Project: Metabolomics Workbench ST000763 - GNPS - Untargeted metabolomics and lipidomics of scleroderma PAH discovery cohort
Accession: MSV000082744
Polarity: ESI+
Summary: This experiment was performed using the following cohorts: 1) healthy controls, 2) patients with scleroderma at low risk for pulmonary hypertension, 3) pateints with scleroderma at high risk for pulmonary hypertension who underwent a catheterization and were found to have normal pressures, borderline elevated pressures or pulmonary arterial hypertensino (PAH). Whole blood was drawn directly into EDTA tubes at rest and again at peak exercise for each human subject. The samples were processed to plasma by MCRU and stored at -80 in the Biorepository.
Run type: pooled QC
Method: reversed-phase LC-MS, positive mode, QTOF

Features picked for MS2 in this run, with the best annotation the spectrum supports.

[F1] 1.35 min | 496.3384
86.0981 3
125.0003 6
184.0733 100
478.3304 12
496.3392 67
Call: The ion is C24H51NO7P+. Class: Glycerophospholipids. Estimated probability 0.99.
Peak assignments: 496.3392 C24H51NO7P+ precursor | 478.3304 C24H49NO6P+ (H2O lost) | 184.0733 C5H15NO4P+ | 125.0003 C2H6O4P+

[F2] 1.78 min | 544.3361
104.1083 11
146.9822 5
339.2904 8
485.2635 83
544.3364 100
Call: Likely formula C26H52NO7P ([M+Na]+, ion C26H52NNaO7P+). Class: Glycerophospholipids. Estimated probability 0.94.
Peak assignments: 544.3364 C26H52NNaO7P+ precursor | 485.2635 C23H43NaO7P+ (C3H9N lost) | 146.9822 C2H5NaO4P+ | 104.1083 C5H14NO+

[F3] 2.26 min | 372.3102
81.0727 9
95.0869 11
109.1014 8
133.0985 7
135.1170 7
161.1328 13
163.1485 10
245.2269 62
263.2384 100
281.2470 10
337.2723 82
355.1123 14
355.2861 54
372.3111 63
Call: The ion is C21H42NO4+. Class: Fatty Acyls. Estimated probability 1.00.
Peak assignments: 372.3111 C21H42NO4+ precursor | 355.2861 C21H39O4+ (NH3 lost) | 337.2723 C21H37O3+ (H2O + NH3 lost) | 281.2470 C18H33O2+ (C3H9NO2 lost) | 263.2384 C18H31O+ | 245.2269 C18H29+ | 163.1485 C12H19+ | 161.1328 C12H17+ | 135.1170 C10H15+ | 109.1014 C8H13+ | 95.0869 C7H11+

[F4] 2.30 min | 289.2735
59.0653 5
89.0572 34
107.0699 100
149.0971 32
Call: Likely formula C17H36O3 ([M+H]+, ion C17H37O3+). Estimated probability 0.95.
Peak assignments: 107.0699 C4H11O3+
Chance of each structure for C17H36O3 [M+H]+: 2-(2-tridecoxyethoxy)ethanol, CCCCCCCCCCCCCOCCOCCO 0.41 | 2-[2-(11-methyldodecoxy)ethoxy]ethanol, CC(C)CCCCCCCCCCOCCOCCO 0.07 | not listed 0.52

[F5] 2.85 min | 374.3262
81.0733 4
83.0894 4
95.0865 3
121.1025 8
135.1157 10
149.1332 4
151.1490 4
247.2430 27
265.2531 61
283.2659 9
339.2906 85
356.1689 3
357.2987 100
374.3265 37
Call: Lipid MG 18:1 (C21H40O4, [M+NH4]+); chains and positions are not fixed. Estimated probability 0.90.
Peak assignments: 374.3265 C21H44NO4+ precursor | 357.2987 C21H41O4+ (NH3 lost) | 339.2906 C21H39O3+ (H2O + NH3 lost) | 283.2659 C18H35O2+ (C3H9NO2 lost) | 265.2531 C18H33O+ | 247.2430 C18H31+ | 149.1332 C11H17+ | 121.1025 C9H13+

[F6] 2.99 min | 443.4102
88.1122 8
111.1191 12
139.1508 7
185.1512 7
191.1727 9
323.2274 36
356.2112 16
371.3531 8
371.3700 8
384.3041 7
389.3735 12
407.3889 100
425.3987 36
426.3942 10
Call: The ion is C27H55O4+. Estimated probability 0.92.
Peak assignments: 425.3987 C27H53O3+ (H2O lost) | 407.3889 C27H51O2+ (2 H2O lost) | 371.3700 C27H47+ (H8O4 lost) | 371.3531 C23H47O3+ (C4H8O lost)

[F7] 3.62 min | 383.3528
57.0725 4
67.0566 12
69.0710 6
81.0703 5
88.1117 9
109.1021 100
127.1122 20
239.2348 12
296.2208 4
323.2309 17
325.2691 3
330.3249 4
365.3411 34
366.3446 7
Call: The ion is C24H47O3+. Estimated probability 1.00.
Peak assignments: 365.3411 C24H45O2+ (H2O lost) | 127.1122 C8H15O+ | 109.1021 C8H13+ | 81.0703 C6H9+ | 69.0710 C5H9+

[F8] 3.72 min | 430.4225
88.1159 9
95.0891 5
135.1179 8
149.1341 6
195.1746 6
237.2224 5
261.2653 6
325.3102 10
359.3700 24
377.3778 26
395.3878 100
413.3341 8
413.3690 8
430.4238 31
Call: Likely formula C26H52O3 ([M+NH4]+, ion C26H56NO3+). Class: Fatty Acyls. Estimated probability 0.93.
Peak assignments: 430.4238 C26H56NO3+ precursor | 395.3878 C26H51O2+ (H2O + NH3 lost) | 377.3778 C26H49O+ (2 H2O + NH3 lost) | 359.3700 C26H47+ (H9NO3 lost) | 195.1746 C13H23O+ | 149.1341 C11H17+ | 135.1179 C10H15+
Chance of each structure for C26H52O3 [M+NH4]+: 16-hydroxyhexacosanoic acid, CCCCCCCCCCC(O)CCCCCCCCCCCCCCC(=O)O 0.05 | 17-hydroxyhexacosanoic acid, CCCCCCCCCC(O)CCCCCCCCCCCCCCCC(=O)O 0.04 | 15-hydroxyhexacosanoic acid, CCCCCCCCCCCC(O)CCCCCCCCCCCCCC(=O)O 0.04 | 14-hydroxyhexacosanoic acid, CCCCCCCCCCCCC(O)CCCCCCCCCCCCC(=O)O 0.04 | 20-hydroxyhexacosanoic acid, CCCCCCC(O)CCCCCCCCCCCCCCCCCCC(=O)O 0.04 | not listed 0.79

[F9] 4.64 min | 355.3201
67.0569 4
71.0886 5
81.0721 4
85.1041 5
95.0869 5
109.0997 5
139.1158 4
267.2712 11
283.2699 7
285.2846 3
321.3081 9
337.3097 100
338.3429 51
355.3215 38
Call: The ion is C22H43O3+. Another ion of the same compound would help confirm this. Estimated probability 0.94.
Peak assignments: 355.3215 C22H43O3+ precursor | 337.3097 C22H41O2+ (H2O lost) | 95.0869 C7H11+

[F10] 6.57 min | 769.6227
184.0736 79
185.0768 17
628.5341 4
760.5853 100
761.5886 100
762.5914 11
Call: Precursor ion composition C44H86N2O6P+; no structure assigned.
Peak assignments: 184.0736 C5H15NO4P+

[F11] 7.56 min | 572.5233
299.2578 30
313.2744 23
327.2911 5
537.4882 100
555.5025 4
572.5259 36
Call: Head-group and chain ions give diacylglycerol: DG 15:0_16:0, C34H66O5, [M+NH4]+.
Peak assignments: 572.5259 C34H70NO5+ precursor | 537.4882 C34H65O4+ (H2O + NH3 lost) | 327.2911 C20H39O3+ | 313.2744 C19H37O3+ | 299.2578 C18H35O3+

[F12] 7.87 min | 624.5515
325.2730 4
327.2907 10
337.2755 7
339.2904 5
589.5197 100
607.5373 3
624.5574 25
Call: Tentative composition C38H74NO5+.
Peak assignments: 624.5574 C38H74NO5+ precursor | 589.5197 C38H69O4+ (H2O + NH3 lost) | 339.2904 C21H39O3+ | 337.2755 C21H37O3+ | 327.2907 C20H39O3+

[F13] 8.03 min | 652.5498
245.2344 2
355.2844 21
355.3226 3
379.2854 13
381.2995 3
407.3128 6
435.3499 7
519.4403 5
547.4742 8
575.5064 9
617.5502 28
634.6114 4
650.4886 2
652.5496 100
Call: [M+NH4]+ of TG 36:2, C39H70O6 (rule-based lipid annotation).
Peak assignments: 652.5496 C39H74NO6+ precursor | 575.5064 C37H67O4+ (C2H7NO2 lost) | 547.4742 C35H63O4+ | 519.4403 C33H59O4+ | 435.3499 C27H47O4+ | 381.2995 C23H41O4+ | 379.2854 C23H39O4+ | 355.3226 C22H43O3+ | 355.2844 C21H39O4+

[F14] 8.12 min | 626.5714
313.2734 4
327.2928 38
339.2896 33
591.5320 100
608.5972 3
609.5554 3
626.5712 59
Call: The ion is C38H76NO5+. Class: Glycerolipids. Estimated probability 1.00.
Peak assignments: 626.5712 C38H76NO5+ precursor | 591.5320 C38H71O4+ (H2O + NH3 lost) | 339.2896 C21H39O3+

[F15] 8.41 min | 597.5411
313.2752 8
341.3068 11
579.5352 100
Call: Likely formula C37H72O5 ([M+H]+, ion C37H73O5+). Class: Glycerolipids. Estimated probability 1.00.
Peak assignments: 579.5352 C37H71O4+ (H2O lost) | 341.3068 C21H41O3+ | 313.2752 C19H37O3+

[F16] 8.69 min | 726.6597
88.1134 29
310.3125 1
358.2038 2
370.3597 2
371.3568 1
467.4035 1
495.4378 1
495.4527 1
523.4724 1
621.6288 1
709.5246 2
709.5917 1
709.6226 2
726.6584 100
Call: The ion is C44H88NO6+. Class: Glycerolipids. Estimated probability 0.97.
Peak assignments: 726.6584 C44H88NO6+ precursor | 523.4724 C33H63O4+ | 310.3125 C20H40NO+

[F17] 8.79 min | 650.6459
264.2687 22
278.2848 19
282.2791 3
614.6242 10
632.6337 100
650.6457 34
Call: The ion is C42H84NO3+. Class: Sphingolipids. Estimated probability 1.00.
Peak assignments: 650.6457 C42H84NO3+ precursor | 632.6337 C42H82NO2+ (H2O lost) | 614.6242 C42H80NO+ (2 H2O lost) | 278.2848 C19H36N+ | 264.2687 C18H34N+

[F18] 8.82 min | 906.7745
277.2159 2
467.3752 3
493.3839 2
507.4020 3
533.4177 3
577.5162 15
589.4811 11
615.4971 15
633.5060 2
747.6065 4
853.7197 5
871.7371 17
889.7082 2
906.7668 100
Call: Precursor ion composition C55H104NO8+; no structure assigned.
Peak assignments: 871.7371 C55H99O7+ (H2O + NH3 lost) | 747.6065 C45H81NO7+• | 633.5060 C39H69O6+ | 589.4811 C37H65O5+ | 533.4177 C33H57O5+ | 507.4020 C31H55O5+ | 493.3839 C37H49+ | 467.3752 C28H51O5+ | 277.2159 C18H29O2+

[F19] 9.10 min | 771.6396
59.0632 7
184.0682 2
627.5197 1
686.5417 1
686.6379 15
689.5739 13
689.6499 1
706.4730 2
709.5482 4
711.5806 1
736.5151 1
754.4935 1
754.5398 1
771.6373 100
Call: The ion is C51H83N2O3+. Another ion of the same compound would help confirm this. Estimated probability 0.94.
Peak assignments: 771.6373 C51H83N2O3+ precursor | 711.5806 C48H75N2O2+ (C3H8O lost) | 686.6379 C49H82O+• | 627.5197 C44H67O2+

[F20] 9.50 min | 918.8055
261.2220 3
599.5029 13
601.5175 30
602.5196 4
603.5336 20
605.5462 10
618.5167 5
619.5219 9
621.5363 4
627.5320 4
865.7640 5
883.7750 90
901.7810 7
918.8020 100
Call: C57H104O7, [M+NH4]+: TG 54:3;O or an isomer (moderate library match).
Peak assignments: 883.7750 C57H103O6+ (H2O + NH3 lost) | 601.5175 C39H69O4+ | 261.2220 C18H29O+

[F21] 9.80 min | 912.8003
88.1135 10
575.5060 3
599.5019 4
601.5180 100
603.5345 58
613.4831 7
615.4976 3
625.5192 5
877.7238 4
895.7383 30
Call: The ion is C58H106NO6+. Class: Glycerolipids. Estimated probability 0.98.
Peak assignments: 625.5192 C41H69O4+ | 613.4831 C39H65O5+ | 603.5345 C39H71O4+ | 601.5180 C39H69O4+

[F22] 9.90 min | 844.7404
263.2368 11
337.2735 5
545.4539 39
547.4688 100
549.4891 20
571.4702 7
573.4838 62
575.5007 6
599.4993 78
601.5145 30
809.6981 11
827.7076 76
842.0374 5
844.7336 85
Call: Precursor ion composition C53H98NO6+; no structure assigned.
Peak assignments: 844.7336 C53H98NO6+ precursor | 809.6981 C53H93O5+ (H2O + NH3 lost) | 575.5007 C37H67O4+ | 571.4702 C37H63O4+ | 549.4891 C35H65O4+ | 545.4539 C35H61O4+ | 337.2735 C21H37O3+ | 263.2368 C18H31O+

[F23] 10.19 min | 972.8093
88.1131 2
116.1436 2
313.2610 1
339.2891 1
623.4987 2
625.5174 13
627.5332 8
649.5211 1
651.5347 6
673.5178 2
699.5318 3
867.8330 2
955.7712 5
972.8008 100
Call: Tentative composition C63H106NO6+.
Peak assignments: 972.8008 C63H106NO6+ precursor | 955.7712 C63H103O6+ (NH3 lost) | 699.5318 C47H71O4+ | 673.5178 C45H69O4+ | 651.5347 C43H71O4+ | 649.5211 C43H69O4+ | 627.5332 C41H71O4+ | 625.5174 C41H69O4+ | 339.2891 C21H39O3+

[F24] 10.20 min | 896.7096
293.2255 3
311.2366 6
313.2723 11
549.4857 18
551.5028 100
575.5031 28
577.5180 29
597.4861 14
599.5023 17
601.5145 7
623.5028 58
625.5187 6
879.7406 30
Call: The ion is C54H99KNO6+. Another ion of the same compound would help confirm this. Estimated probability 0.90.
Peak assignments: 623.5028 C36H72KO5+ | 601.5145 C41H70K+ | 599.5023 C39H67O4+ | 577.5180 C37H69O4+ | 575.5031 C37H67O4+ | 551.5028 C35H67O4+ | 549.4857 C35H65O4+ | 313.2723 C19H37O3+

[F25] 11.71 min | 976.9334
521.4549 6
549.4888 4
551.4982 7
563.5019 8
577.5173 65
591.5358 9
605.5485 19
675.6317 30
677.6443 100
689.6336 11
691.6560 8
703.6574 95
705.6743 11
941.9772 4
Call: Likely formula C62H118O6 ([M+NH4]+, ion C62H122NO6+). Class: Glycerolipids. Estimated probability 0.98.
Peak assignments: 705.6743 C46H89O4+ | 703.6574 C46H87O4+ | 689.6336 C44H83NO4+• | 677.6443 C44H85O4+ | 675.6317 C44H83O4+ | 605.5485 C39H73O4+ | 591.5358 C38H71O4+ | 577.5173 C37H69O4+ | 563.5019 C36H67O4+ | 549.4888 C35H65O4+
